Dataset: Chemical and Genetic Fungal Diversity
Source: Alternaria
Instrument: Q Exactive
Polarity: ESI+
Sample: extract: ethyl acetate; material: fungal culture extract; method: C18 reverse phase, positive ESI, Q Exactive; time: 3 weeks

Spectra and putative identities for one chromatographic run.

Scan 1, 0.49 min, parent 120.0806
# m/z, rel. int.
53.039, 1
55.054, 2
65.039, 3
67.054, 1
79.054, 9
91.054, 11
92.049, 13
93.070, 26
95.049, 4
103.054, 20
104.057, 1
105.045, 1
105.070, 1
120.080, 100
The ion is C8H10N+. Estimated probability 1.00.
Assigned peaks: m/z 120.080 precursor; m/z 103.054 C8H7+ loss of NH3; m/z 93.070 C7H9+ loss of HCN; m/z 92.049 C6H6N+ loss of C2H4; m/z 91.054 C7H7+ loss of CH3N; m/z 79.054 C6H7+ loss of C2H3N; m/z 65.039 C5H5+ loss of C3H5N; m/z 55.054 C4H7+ loss of C4H3N; m/z 53.039 C4H5+ loss of C4H5N

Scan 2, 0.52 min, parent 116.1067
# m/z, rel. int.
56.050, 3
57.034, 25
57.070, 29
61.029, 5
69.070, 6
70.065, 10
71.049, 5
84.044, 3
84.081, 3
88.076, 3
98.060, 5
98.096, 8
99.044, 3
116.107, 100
The ion is C6H14NO+. Possibly formed in the source. Estimated probability 1.00.
Assigned peaks: m/z 116.107 precursor; m/z 98.096 C6H12N+ loss of H2O; m/z 88.076 C4H10NO+ loss of C2H4; m/z 84.081 C5H10N+ loss of CH4O; m/z 71.049 C4H7O+ loss of C2H7N; m/z 70.065 C4H8N+ loss of C2H6O; m/z 69.070 C5H9+ loss of CH5NO; m/z 57.070 C4H9+ loss of C2H5NO; m/z 57.034 C3H5O+ loss of C3H9N; m/z 56.050 C3H6N+ loss of C3H8O

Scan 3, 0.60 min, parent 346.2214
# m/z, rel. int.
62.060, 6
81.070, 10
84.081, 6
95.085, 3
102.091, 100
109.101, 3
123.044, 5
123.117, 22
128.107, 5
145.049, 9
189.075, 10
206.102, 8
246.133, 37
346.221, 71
Likely formula C17H31NO6 ([M+H]+, ion C17H32NO6+). Estimated probability 0.98.
Ranked candidates for C17H31NO6 [M+H]+: CC1(C)CC(O)CC(C)(C)N1CCOC(=O)CCC(=O)OCCO (in silico) 0.16; COC(=O)CC(OCCN1C(C)(C)CC(O)CC1(C)C)C(=O)OC 0.03; none of these 0.81
Assigned peaks: m/z 346.221 precursor; m/z 246.133 C11H20NO5+ loss of C6H12O; m/z 206.102 C8H16NO5+ loss of C9H16O; m/z 189.075 C8H13O5+ loss of C9H19NO; m/z 145.049 C6H9O4+; m/z 128.107 C7H14NO+; m/z 123.044 C7H7O2+; m/z 102.091 C5H12NO+; m/z 84.081 C5H10N+; m/z 81.070 C6H9+; m/z 62.060 C2H8NO+

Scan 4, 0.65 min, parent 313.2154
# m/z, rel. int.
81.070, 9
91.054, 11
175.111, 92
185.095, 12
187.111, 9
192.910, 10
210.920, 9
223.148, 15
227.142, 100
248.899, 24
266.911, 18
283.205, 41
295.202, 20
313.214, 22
Ion formula probably C21H29O2+. Estimated probability 0.85.
Assigned peaks: m/z 313.214 precursor; m/z 283.205 C20H27O+ loss of CH2O; m/z 227.142 C16H19O+ loss of C5H10O; m/z 223.148 C17H19+ loss of C4H10O2; m/z 187.111 C13H15O+ loss of C8H14O; m/z 185.095 C13H13O+ loss of C8H16O; m/z 175.111 C12H15O+ loss of C9H14O; m/z 91.054 C7H7+; m/z 81.070 C6H9+

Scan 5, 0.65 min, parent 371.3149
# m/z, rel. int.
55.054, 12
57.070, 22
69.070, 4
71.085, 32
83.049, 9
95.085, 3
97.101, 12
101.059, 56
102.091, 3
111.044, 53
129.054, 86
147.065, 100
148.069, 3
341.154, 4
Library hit: Di(2-ethylhexyl) adipate; C22H42O4; [M+H]+; C(CCCC(=O)OCC(CC)CCCC)C(=O)OCC(CC)CCCC. Class: Lipids and lipid-like molecules / Fatty Acyls.
Assigned peaks: m/z 147.065 C6H11O4+; m/z 129.054 C6H9O3+; m/z 111.044 C6H7O2+; m/z 101.059 C5H9O2+; m/z 83.049 C5H7O+; m/z 71.085 C5H11+; m/z 57.070 C4H9+ (piece *CCCC); m/z 55.054 C4H7+

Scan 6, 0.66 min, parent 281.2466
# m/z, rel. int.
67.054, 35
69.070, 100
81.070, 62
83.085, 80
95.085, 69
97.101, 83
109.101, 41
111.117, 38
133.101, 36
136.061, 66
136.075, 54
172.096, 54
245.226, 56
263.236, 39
The ion is C18H33O2+. Class: Fatty Acyls. Estimated probability 1.00.
Assigned peaks: m/z 263.236 C18H31O+ loss of H2O; m/z 245.226 C18H29+ loss of 2 H2O; m/z 133.101 C10H13+ loss of C8H20O2; m/z 111.117 C8H15+ loss of C10H18O2; m/z 109.101 C8H13+ loss of C10H20O2; m/z 97.101 C7H13+ loss of C11H20O2; m/z 95.085 C7H11+ loss of C11H22O2; m/z 83.085 C6H11+ loss of C12H22O2; m/z 81.070 C6H9+; m/z 69.070 C5H9+; m/z 67.054 C5H7+

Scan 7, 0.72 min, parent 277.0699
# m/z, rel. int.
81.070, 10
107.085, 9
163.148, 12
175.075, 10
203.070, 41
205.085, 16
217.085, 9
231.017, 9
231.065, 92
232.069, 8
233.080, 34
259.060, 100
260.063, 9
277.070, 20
Likely formula C14H12O6 ([M+H]+, ion C14H13O6+). Estimated probability 0.96.
Assigned peaks: m/z 277.070 precursor; m/z 259.060 C14H11O5+ loss of H2O; m/z 233.080 C13H13O4+ loss of CO2; m/z 231.065 C13H11O4+ loss of CH2O2; m/z 205.085 C12H13O3+ loss of C2O3; m/z 203.070 C12H11O3+ loss of C2H2O3; m/z 175.075 C11H11O2+ loss of C3H2O4; m/z 81.070 C6H9+ loss of C8H4O6

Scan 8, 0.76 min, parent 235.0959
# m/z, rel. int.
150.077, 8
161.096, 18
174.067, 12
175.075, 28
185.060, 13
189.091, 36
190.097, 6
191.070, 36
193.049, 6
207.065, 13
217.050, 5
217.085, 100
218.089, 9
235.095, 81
Likely formula C13H14O4 ([M+H]+, ion C13H15O4+). Estimated probability 0.83.
Assigned peaks: m/z 235.095 precursor; m/z 217.085 C13H13O3+ loss of H2O; m/z 207.065 C11H11O4+ loss of C2H4; m/z 193.049 C10H9O4+ loss of C3H6; m/z 191.070 C11H11O3+ loss of C2H4O; m/z 189.091 C12H13O2+ loss of CH2O2; m/z 185.060 C12H9O2+ loss of CH6O2; m/z 175.075 C11H11O2+ loss of C2H4O2; m/z 174.067 C11H10O2+•; m/z 161.096 C11H13O+ loss of C2H2O3

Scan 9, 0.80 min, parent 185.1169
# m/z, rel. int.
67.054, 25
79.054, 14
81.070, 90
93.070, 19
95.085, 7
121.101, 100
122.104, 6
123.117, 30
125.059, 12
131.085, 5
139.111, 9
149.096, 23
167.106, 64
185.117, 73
Likely formula C10H16O3 ([M+H]+, ion C10H17O3+). Estimated probability 0.94.
Assigned peaks: m/z 185.117 precursor; m/z 167.106 C10H15O2+ loss of H2O; m/z 149.096 C10H13O+ loss of 2 H2O; m/z 139.111 C9H15O+ loss of CH2O2; m/z 131.085 C10H11+ loss of 3 H2O; m/z 125.059 C7H9O2+ loss of C3H8O; m/z 95.085 C7H11+ loss of C3H6O3; m/z 93.070 C7H9+ loss of C3H8O3; m/z 81.070 C6H9+ loss of C4H8O3; m/z 79.054 C6H7+ loss of C4H10O3; m/z 67.054 C5H7+ loss of C5H10O3

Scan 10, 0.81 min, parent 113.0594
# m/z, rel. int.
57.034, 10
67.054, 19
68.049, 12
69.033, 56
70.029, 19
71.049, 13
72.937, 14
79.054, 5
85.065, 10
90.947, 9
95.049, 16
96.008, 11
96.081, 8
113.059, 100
The ion is C6H9O2+. Estimated probability 1.00.
Ranked candidates for C6H10O3 [M+H-H2O]+: (Hydroxyethyl)methacrylate, C=C(C)C(=O)OCCO 0.14; none of these 0.86
Assigned peaks: m/z 113.059 precursor; m/z 95.049 C6H7O+ loss of H2O; m/z 85.065 C5H9O+ loss of CO; m/z 71.049 C4H7O+ loss of C2H2O; m/z 69.033 C4H5O+ loss of C2H4O; m/z 67.054 C5H7+ loss of CH2O2; m/z 57.034 C3H5O+ loss of C3H4O

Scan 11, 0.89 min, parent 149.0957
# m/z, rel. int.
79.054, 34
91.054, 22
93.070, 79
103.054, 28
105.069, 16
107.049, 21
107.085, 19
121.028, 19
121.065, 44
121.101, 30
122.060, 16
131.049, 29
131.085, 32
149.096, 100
The ion is C10H13O+. Estimated probability 1.00.
Assigned peaks: m/z 149.096 precursor; m/z 131.085 C10H11+ loss of H2O; m/z 121.065 C8H9O+ loss of C2H4; m/z 107.085 C8H11+ loss of C2H2O; m/z 107.049 C7H7O+ loss of C3H6; m/z 105.069 C8H9+ loss of C2H4O; m/z 103.054 C8H7+ loss of C2H6O; m/z 93.070 C7H9+ loss of C3H4O; m/z 91.054 C7H7+ loss of C3H6O; m/z 79.054 C6H7+ loss of C4H6O

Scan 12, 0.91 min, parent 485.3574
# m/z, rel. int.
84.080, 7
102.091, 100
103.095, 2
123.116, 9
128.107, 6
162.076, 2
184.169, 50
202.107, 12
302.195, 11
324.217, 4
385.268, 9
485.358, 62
Likely formula C26H48N2O6 ([M+H]+, ion C26H49N2O6+). Class: Piperidines. Estimated probability 0.98.
Ranked candidates for C26H48N2O6 [M+H]+: CC1(C)CC(OC(=O)CCC(=O)OC2CC(C)(C)N(CCO)C(C)(C)C2)CC(C)(C)N1CCO 0.49; CCON1C(C)(C)CC(OC(=O)CCC(=O)OC2CC(C)(C)N(OCC)C(C)(C)C2)CC1(C)C 0.05; none of these 0.46
Assigned peaks: m/z 485.358 precursor; m/z 385.268 C20H37N2O5+ loss of C6H12O; m/z 302.195 C15H28NO5+ loss of C11H21NO; m/z 202.107 C9H16NO4+; m/z 184.169 C11H22NO+; m/z 128.107 C7H14NO+; m/z 102.091 C5H12NO+; m/z 84.080 C5H10N+
